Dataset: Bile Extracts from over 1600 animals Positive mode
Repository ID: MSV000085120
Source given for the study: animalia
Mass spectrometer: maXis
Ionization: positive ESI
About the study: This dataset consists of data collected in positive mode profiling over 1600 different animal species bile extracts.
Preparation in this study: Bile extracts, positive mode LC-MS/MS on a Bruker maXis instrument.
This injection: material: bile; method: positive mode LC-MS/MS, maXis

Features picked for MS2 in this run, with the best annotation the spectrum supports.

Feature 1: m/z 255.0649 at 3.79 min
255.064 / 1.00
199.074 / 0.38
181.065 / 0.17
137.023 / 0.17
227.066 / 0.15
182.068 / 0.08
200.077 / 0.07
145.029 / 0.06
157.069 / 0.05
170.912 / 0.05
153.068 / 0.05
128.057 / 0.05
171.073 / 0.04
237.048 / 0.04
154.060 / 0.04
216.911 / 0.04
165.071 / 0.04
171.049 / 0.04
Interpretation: Ion C15H11O4+, likely [M+H]+ of C15H10O4; structure open. Class: Isoflavonoids.
Candidates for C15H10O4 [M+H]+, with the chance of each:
  Daidzein, O=c1c(-c2ccc(O)cc2)coc2cc(O)ccc12, p=28%
  Hispidol, O=C1C(=Cc2ccc(O)cc2)Oc2cc(O)ccc21, p=10%
  not listed, p=62%

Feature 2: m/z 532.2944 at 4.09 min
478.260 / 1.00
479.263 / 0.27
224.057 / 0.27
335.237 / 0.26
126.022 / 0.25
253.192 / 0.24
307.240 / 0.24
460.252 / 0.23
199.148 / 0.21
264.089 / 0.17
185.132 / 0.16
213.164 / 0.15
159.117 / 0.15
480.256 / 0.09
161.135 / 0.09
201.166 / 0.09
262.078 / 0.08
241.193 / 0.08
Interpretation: Ion C26H46NO8S+, likely [M+H]+ of C26H45NO8S; structure open. Class: Steroids and steroid derivatives.
Candidates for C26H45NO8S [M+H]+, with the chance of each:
  CC(CC(O)C(=O)NCCS(=O)(=O)O)C1CCC2C3C(O)CC4CC(O)CCC4(C)C3CC(O)C12C, p=45%
  CC(CC(O)C(=O)NCCS(=O)(=O)O)C1CC(O)C2C3C(O)CC4CC(O)CCC4(C)C3CCC12C, p=7%
  not listed, p=48%

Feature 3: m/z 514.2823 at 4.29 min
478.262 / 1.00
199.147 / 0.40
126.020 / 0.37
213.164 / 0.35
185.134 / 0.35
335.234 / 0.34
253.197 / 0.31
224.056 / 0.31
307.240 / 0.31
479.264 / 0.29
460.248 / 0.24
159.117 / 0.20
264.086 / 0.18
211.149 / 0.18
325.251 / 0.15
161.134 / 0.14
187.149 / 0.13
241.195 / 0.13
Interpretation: The ion is C26H44NO7S+. Class: Steroids and steroid derivatives.
